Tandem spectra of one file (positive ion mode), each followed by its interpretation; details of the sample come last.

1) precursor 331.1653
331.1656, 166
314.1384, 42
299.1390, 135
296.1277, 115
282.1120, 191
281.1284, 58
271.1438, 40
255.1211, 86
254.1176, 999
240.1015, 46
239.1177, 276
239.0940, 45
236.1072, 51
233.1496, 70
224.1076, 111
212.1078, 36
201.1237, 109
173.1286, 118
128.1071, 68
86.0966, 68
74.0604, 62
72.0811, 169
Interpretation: Ion C18H23N2O4+, likely [M+H]+ of C18H22N2O4; structure open. (p = 0.79). Eluted at 2.4 min.
Annotated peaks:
- 72.0811 C4H10N+
- 74.0604 C3H8NO+
- 86.0966 C5H12N+
- 128.1071 C7H14NO+
- 173.1286 C8H17N2O2+
- 201.1237 C9H17N2O3+
- 224.1076 C15H14NO+
- 236.1072 C16H14NO+
- 239.1177 C15H15N2O+
- 240.1015 C15H14NO2+
- 254.1176 C16H16NO2+
- 271.1438 C16H19N2O2+
- 281.1284 C17H17N2O2+
- 282.1120 C17H16NO3+
- 296.1277 C18H18NO3+
- 299.1390 C17H19N2O3+
- 314.1384 C18H20NO4+
- 331.1656 precursor

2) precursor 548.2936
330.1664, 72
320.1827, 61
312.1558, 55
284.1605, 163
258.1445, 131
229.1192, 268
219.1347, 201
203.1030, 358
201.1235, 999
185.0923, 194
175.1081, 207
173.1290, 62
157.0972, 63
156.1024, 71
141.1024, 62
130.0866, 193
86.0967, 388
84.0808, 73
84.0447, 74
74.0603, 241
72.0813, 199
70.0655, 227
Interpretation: Ion C23H42N5O10+, likely [M+H]+ of C23H41N5O10; structure open. Class: Carboxylic acids and derivatives. (p = 0.98). Eluted at 2.4 min.
Annotated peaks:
- 70.0655 C4H8N+
- 72.0813 C4H10N+
- 74.0603 C3H8NO+
- 84.0447 C4H6NO+
- 84.0808 C5H10N+
- 86.0967 C5H12N+
- 130.0866 C6H12NO2+
- 141.1024 C7H13N2O+
- 156.1024 C8H14NO2+
- 157.0972 C7H13N2O2+
- 173.1290 C8H17N2O2+
- 175.1081 C7H15N2O3+
- 185.0923 C8H13N2O3+
- 201.1235 C9H17N2O3+
- 203.1030 C8H15N2O4+
- 219.1347 C9H19N2O4+
- 229.1192 C10H17N2O4+
- 258.1445 C11H20N3O4+
- 284.1605 C13H22N3O4+
- 312.1558 C14H22N3O5+
- 320.1827 C13H26N3O6+
- 330.1664 C14H24N3O6+

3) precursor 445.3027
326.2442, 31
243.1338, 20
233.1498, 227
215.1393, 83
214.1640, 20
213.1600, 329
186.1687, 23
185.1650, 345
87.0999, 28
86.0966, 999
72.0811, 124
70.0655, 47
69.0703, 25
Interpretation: Ion C21H41N4O6+, likely [M+H]+ of C21H40N4O6; structure open. (p = 0.99). Eluted at 2.5 min.
Annotated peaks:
- 70.0655 C4H8N+
- 72.0811 C4H10N+
- 86.0966 C5H12N+
- 185.1650 C10H21N2O+
- 213.1600 C11H21N2O2+
- 215.1393 C10H19N2O3+
- 233.1498 C10H21N2O4+

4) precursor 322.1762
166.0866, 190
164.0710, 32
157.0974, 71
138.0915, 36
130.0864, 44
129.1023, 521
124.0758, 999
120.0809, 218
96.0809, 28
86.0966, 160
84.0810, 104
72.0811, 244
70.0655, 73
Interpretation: Ion C16H24N3O4+, likely [M+H]+ of C16H23N3O4; structure open. (p = 0.98). Eluted at 2.5 min.
Annotated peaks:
- 70.0655 C4H8N+
- 72.0811 C4H10N+
- 84.0810 C5H10N+
- 86.0966 C5H12N+
- 120.0809 C8H10N+
- 124.0758 C7H10NO+
- 129.1023 C6H13N2O+
- 130.0864 C6H12NO2+
- 157.0974 C7H13N2O2+
- 166.0866 C9H12NO2+

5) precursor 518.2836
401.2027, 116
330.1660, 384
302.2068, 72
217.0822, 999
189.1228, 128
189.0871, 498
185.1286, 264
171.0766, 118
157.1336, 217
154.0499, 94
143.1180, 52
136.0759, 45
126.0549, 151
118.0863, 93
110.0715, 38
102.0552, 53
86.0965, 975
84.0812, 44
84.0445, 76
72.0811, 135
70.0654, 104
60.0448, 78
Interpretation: Ion C22H40N5O9+, likely [M+H]+ of C22H39N5O9; structure open. Class: Carboxylic acids and derivatives. (p = 0.98). Eluted at 2.6 min.
Annotated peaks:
- 60.0448 C2H6NO+
- 70.0654 C4H8N+
- 72.0811 C4H10N+
- 84.0445 C4H6NO+
- 84.0812 C5H10N+
- 86.0965 C5H12N+
- 102.0552 C4H8NO2+
- 118.0863 C5H12NO2+
- 126.0549 C6H8NO2+
- 136.0759 C8H10NO+
- 143.1180 C7H15N2O+
- 154.0499 C7H8NO3+
- 157.1336 C8H17N2O+
- 171.0766 C7H11N2O3+
- 185.1286 C9H17N2O2+
- 189.0871 C7H13N2O4+
- 189.1228 C8H17N2O3+
- 217.0822 C8H13N2O5+
- 302.2068 C14H28N3O4+
- 330.1660 C14H24N3O6+
- 401.2027 C17H29N4O7+

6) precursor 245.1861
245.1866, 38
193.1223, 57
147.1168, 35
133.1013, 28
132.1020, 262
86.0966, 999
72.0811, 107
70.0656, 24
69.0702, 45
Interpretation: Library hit: H-Leu-Ile-OH; C12H24N2O3; [M+H]+; CCC(C)C(NC(=O)C(N)CC(C)C)C(=O)O. Stereochemistry is not determined. Compound class: Organic acids and derivatives > Carboxylic acids and derivatives. Eluted at 2.6 min.
Annotated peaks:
- 69.0702 C5H9+
- 70.0656 C4H8N+
- 72.0811 C4H10N+
- 86.0966 C5H12N+
- 132.1020 C6H14NO2+
- 133.1013 C10H13+
- 245.1866 precursor

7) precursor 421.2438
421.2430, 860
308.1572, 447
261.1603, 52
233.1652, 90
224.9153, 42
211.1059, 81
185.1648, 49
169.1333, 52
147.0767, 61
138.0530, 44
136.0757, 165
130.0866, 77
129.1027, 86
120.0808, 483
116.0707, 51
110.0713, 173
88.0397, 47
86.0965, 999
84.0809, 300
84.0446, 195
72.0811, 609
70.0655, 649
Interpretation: Ion C19H34N4NaO5+, likely [M+Na]+ of C19H34N4O5; structure open. (p = 0.91). Eluted at 2.6 min.
Annotated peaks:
- 70.0655 C4H8N+
- 72.0811 C4H10N+
- 84.0446 C4H6NO+
- 84.0809 C5H10N+
- 86.0965 C5H12N+
- 88.0397 C3H6NO2+
- 110.0713 C5H8N3+
- 116.0707 C5H10NO2+
- 120.0808 C8H10N+
- 129.1027 C6H13N2O+
- 130.0866 C6H12NO2+
- 136.0757 C8H10NO+
- 138.0530 C5H9NNaO2+
- 147.0767 C5H11N2O3+
- 169.1333 C9H17N2O+
- 185.1648 C10H21N2O+
- 211.1059 C8H16N2NaO3+
- 233.1652 C14H21N2O+
- 261.1603 C15H21N2O2+
- 308.1572 C13H23N3NaO4+
- 421.2430 precursor
Possible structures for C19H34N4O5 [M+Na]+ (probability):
- Ile-Gly-Leu-Pro, CCC(C)C(N)C(=O)NCC(=O)NC(CC(C)C)C(=O)N1CCCC1C(=O)O: 7%
- CCC(C)C(N)C(=O)NCC(=O)NC(C(=O)N1CCCC1C(=O)O)C(C)CC (in silico): 6%
- CCC(C)C(NC(=O)CNC(=O)C(N)CC(C)C)C(=O)N1CCCC1C(=O)O (in silico): 3%
- not listed: 84%

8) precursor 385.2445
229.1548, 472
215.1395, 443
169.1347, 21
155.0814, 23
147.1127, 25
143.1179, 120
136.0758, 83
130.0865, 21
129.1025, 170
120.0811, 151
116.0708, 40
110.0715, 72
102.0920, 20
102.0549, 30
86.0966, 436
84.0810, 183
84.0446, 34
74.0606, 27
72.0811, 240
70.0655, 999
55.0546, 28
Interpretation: Ion C18H33N4O5+, likely [M+H]+ of C18H32N4O5; structure open. Class: Polypeptides. (p = 0.96). Eluted at 2.6 min.
Annotated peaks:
- 70.0655 C4H8N+
- 72.0811 C4H10N+
- 84.0810 C5H10N+
- 86.0966 C5H12N+
- 110.0715 C5H8N3+
- 120.0811 C8H10N+
- 129.1025 C6H13N2O+
- 136.0758 C8H10NO+
- 143.1179 C7H15N2O+
- 215.1395 C10H19N2O3+
- 229.1548 C11H21N2O3+

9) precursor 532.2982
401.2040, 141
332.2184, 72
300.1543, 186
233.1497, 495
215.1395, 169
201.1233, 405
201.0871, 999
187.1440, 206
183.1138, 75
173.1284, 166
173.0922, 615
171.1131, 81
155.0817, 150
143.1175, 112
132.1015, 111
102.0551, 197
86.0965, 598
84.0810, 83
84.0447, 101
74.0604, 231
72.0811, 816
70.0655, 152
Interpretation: Ion C23H42N5O9+, likely [M+H]+ of C23H41N5O9; structure open. Class: Carboxylic acids and derivatives. (p = 1.00). Eluted at 2.6 min.
Annotated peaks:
- 70.0655 C4H8N+
- 72.0811 C4H10N+
- 74.0604 C3H8NO+
- 84.0447 C4H6NO+
- 84.0810 C5H10N+
- 86.0965 C5H12N+
- 102.0551 C4H8NO2+
- 132.1015 C6H14NO2+
- 143.1175 C7H15N2O+
- 155.0817 C7H11N2O2+
- 171.1131 C8H15N2O2+
- 173.0922 C7H13N2O3+
- 173.1284 C8H17N2O2+
- 183.1138 C9H15N2O2+
- 187.1440 C9H19N2O2+
- 201.0871 C8H13N2O4+
- 201.1233 C9H17N2O3+
- 215.1395 C10H19N2O3+
- 233.1497 C10H21N2O4+
- 300.1543 C13H22N3O5+
- 332.2184 C15H30N3O5+
- 401.2040 C17H29N4O7+

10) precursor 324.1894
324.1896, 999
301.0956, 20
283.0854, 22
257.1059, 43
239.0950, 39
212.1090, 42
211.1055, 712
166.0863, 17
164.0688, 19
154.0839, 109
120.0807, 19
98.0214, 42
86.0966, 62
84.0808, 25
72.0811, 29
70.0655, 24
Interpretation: Ion C14H27N3NaO4+, likely [M+Na]+ of C14H27N3O4; structure open. (p = 0.96). Eluted at 2.6 min.
Annotated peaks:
- 72.0811 C4H10N+
- 86.0966 C5H12N+
- 98.0214 C2H5NNaO2+
- 154.0839 C6H13NNaO2+
- 211.1055 C8H16N2NaO3+
- 324.1896 precursor

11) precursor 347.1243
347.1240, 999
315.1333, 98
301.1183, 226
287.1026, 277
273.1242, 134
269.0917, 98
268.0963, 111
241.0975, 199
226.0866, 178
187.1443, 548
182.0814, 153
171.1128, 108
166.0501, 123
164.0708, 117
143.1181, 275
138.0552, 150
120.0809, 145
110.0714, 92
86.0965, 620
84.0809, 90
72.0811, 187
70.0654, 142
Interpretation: Tentative composition C17H19N2O6+. (p = 0.78). Eluted at 2.7 min.
Annotated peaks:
- 70.0654 C4H8N+
- 72.0811 C4H10N+
- 84.0809 C5H10N+
- 86.0965 C5H12N+
- 120.0809 C8H10N+
- 138.0552 C7H8NO2+
- 164.0708 C9H10NO2+
- 166.0501 C8H8NO3+
- 182.0814 C9H12NO3+
- 226.0866 C14H12NO2+
- 241.0975 C14H13N2O2+
- 268.0963 C16H14NO3+
- 269.0917 C15H13N2O3+
- 273.1242 C15H17N2O3+
- 287.1026 C15H15N2O4+
- 301.1183 C16H17N2O4+
- 347.1240 precursor

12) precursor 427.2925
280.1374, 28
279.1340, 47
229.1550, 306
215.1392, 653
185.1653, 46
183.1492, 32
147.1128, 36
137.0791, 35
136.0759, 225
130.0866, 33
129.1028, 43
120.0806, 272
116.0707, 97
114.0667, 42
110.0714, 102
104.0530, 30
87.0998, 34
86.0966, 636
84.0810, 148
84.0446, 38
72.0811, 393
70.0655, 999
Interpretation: Ion C21H39N4O5+, likely [M+H]+ of C21H38N4O5; structure open. Class: Polypeptides. (p = 0.98). Eluted at 2.8 min.
Annotated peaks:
- 70.0655 C4H8N+
- 72.0811 C4H10N+
- 84.0810 C5H10N+
- 86.0966 C5H12N+
- 110.0714 C5H8N3+
- 114.0667 C4H8N3O+
- 116.0707 C5H10NO2+
- 120.0806 C8H10N+
- 129.1028 C6H13N2O+
- 136.0759 C8H10NO+
- 185.1653 C10H21N2O+
- 215.1392 C10H19N2O3+
- 229.1550 C11H21N2O3+

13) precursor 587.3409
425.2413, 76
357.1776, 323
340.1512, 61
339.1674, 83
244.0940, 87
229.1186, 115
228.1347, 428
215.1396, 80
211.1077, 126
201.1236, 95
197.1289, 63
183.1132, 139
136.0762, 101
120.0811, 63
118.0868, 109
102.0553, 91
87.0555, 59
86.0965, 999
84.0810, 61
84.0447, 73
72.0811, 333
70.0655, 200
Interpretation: Ion C26H47N6O9+, likely [M+H]+ of C26H46N6O9; structure open. Class: Polypeptides. (p = 0.99). Eluted at 2.8 min.
Annotated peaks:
- 70.0655 C4H8N+
- 72.0811 C4H10N+
- 84.0447 C4H6NO+
- 84.0810 C5H10N+
- 86.0965 C5H12N+
- 87.0555 C3H7N2O+
- 102.0553 C4H8NO2+
- 118.0868 C5H12NO2+
- 120.0811 C8H10N+
- 136.0762 C8H10NO+
- 183.1132 C9H15N2O2+
- 197.1289 C10H17N2O2+
- 201.1236 C9H17N2O3+
- 211.1077 C10H15N2O3+
- 215.1396 C10H19N2O3+
- 228.1347 C10H18N3O3+
- 229.1186 C10H17N2O4+
- 244.0940 C9H14N3O5+
- 339.1674 C15H23N4O5+
- 340.1512 C15H22N3O6+
- 357.1776 C15H25N4O6+

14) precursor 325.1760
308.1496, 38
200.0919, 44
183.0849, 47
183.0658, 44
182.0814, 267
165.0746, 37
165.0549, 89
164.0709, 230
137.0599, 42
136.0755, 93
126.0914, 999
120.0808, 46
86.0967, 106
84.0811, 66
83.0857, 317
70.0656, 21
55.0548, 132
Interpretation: Tentative composition C16H25N2O5+. (p = 0.58). Eluted at 2.9 min.
Annotated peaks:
- 55.0548 C4H7+
- 83.0857 C6H11+
- 84.0811 C5H10N+
- 86.0967 C5H12N+
- 120.0808 C8H10N+
- 126.0914 C7H12NO+
- 136.0755 C8H10NO+
- 137.0599 C8H9O2+
- 164.0709 C9H10NO2+
- 165.0549 C9H9O3+
- 182.0814 C9H12NO3+
- 183.0658 C9H11O4+
- 200.0919 C9H14NO4+

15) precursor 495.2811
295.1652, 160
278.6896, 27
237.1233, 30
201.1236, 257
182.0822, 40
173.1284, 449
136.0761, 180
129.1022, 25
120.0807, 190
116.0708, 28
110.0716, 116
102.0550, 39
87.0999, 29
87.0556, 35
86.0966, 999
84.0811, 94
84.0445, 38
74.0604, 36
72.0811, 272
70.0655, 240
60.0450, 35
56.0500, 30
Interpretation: Ion C24H39N4O7+, likely [M+H]+ of C24H38N4O7; structure open. Class: Polypeptides. (p = 0.97). Eluted at 2.9 min.
Annotated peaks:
- 70.0655 C4H8N+
- 72.0811 C4H10N+
- 84.0811 C5H10N+
- 86.0966 C5H12N+
- 110.0716 C5H8N3+
- 120.0807 C8H10N+
- 136.0761 C8H10NO+
- 173.1284 C8H17N2O2+
- 182.0822 C9H12NO3+
- 201.1236 C9H17N2O3+
- 295.1652 C15H23N2O4+
Possible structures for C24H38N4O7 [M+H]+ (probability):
- CCC(C)C(NC(=O)C(N)CO)C(=O)NC(C(=O)NC(Cc1ccc(O)cc1)C(=O)O)C(C)CC (in silico): 6%
- CCC(C)C(NC(=O)C(N)CO)C(=O)NC(CC(C)C)C(=O)NC(Cc1ccc(O)cc1)C(=O)O (in silico): 4%
- not listed: 90%

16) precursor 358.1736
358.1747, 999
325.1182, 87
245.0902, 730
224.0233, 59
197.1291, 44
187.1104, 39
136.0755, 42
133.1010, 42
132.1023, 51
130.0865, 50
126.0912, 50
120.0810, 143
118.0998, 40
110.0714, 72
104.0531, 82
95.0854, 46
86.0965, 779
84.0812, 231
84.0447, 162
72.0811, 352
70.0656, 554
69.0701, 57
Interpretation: Ion C17H25N3NaO4+, likely [M+Na]+ of C17H25N3O4; structure open. Another ion of the same compound would help confirm this. (p = 0.92). Eluted at 3.0 min.
Annotated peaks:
- 69.0701 C5H9+
- 70.0656 C4H8N+
- 72.0811 C4H10N+
- 84.0447 C4H6NO+
- 84.0812 C5H10N+
- 86.0965 C5H12N+
- 95.0854 C7H11+
- 110.0714 C5H8N3+
- 120.0810 C8H10N+
- 126.0912 C7H12NO+
- 130.0865 C6H12NO2+
- 132.1023 C6H14NO2+
- 133.1010 C10H13+
- 136.0755 C8H10NO+
- 197.1291 C10H17N2O2+
- 245.0902 C11H14N2NaO3+
- 358.1747 precursor

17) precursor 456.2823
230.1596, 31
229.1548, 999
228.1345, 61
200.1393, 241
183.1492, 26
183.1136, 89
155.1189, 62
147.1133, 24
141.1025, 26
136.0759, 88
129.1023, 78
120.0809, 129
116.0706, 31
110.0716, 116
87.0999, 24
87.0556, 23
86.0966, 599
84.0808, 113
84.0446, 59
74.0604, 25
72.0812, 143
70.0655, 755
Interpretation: Ion formula C21H38N5O6+; adduct and structure open. Class: Polypeptides. (p = 0.99). Eluted at 3.0 min.
Annotated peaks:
- 70.0655 C4H8N+
- 72.0812 C4H10N+
- 84.0446 C4H6NO+
- 84.0808 C5H10N+
- 86.0966 C5H12N+
- 110.0716 C5H8N3+
- 120.0809 C8H10N+
- 129.1023 C6H13N2O+
- 136.0759 C8H10NO+
- 155.1189 C8H15N2O+
- 183.1136 C9H15N2O2+
- 200.1393 C9H18N3O2+
- 228.1345 C10H18N3O3+
- 229.1548 C11H21N2O3+

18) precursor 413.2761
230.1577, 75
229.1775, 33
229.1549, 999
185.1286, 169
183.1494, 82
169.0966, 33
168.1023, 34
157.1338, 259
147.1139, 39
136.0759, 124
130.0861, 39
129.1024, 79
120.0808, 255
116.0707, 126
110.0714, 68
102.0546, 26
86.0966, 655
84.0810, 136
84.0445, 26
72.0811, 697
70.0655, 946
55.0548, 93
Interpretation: Ion C20H37N4O5+, likely [M+H]+ of C20H36N4O5; structure open. Class: Polypeptides. (p = 0.98). Eluted at 3.0 min.
Annotated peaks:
- 55.0548 C4H7+
- 70.0655 C4H8N+
- 72.0811 C4H10N+
- 84.0810 C5H10N+
- 86.0966 C5H12N+
- 110.0714 C5H8N3+
- 116.0707 C5H10NO2+
- 120.0808 C8H10N+
- 129.1024 C6H13N2O+
- 136.0759 C8H10NO+
- 157.1338 C8H17N2O+
- 183.1494 C10H19N2O+
- 185.1286 C9H17N2O2+
- 229.1549 C11H21N2O3+

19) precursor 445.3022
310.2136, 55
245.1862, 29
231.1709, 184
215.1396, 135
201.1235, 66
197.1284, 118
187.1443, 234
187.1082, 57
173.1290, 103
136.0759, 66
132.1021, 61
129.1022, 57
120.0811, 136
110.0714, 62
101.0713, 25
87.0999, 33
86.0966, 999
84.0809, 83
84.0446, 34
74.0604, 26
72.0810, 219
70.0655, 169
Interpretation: Ion C21H41N4O6+, likely [M+H]+ of C21H40N4O6; structure open. (p = 0.97). Eluted at 3.0 min.
Annotated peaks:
- 70.0655 C4H8N+
- 72.0810 C4H10N+
- 84.0809 C5H10N+
- 86.0966 C5H12N+
- 110.0714 C5H8N3+
- 120.0811 C8H10N+
- 129.1022 C6H13N2O+
- 132.1021 C6H14NO2+
- 136.0759 C8H10NO+
- 173.1290 C8H17N2O2+
- 187.1082 C8H15N2O3+
- 187.1443 C9H19N2O2+
- 197.1284 C10H17N2O2+
- 201.1235 C9H17N2O3+
- 215.1396 C10H19N2O3+
- 231.1709 C11H23N2O3+
- 310.2136 C16H28N3O3+

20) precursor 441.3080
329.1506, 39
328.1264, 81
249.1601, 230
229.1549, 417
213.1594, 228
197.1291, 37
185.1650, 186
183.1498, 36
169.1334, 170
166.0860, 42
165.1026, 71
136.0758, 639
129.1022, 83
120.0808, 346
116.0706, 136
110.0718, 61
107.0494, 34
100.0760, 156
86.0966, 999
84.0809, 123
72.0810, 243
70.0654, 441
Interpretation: Ion C22H41N4O5+, likely [M+H]+ of C22H40N4O5; structure open. (p = 0.95). Eluted at 3.1 min.
Annotated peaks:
- 70.0654 C4H8N+
- 72.0810 C4H10N+
- 84.0809 C5H10N+
- 86.0966 C5H12N+
- 100.0760 C5H10NO+
- 110.0718 C5H8N3+
- 116.0706 C5H10NO2+
- 120.0808 C8H10N+
- 129.1022 C6H13N2O+
- 136.0758 C8H10NO+
- 165.1026 C9H13N2O+
- 166.0860 C9H12NO2+
- 169.1334 C9H17N2O+
- 185.1650 C10H21N2O+
- 213.1594 C11H21N2O2+
- 229.1549 C11H21N2O3+
- 249.1601 C14H21N2O2+
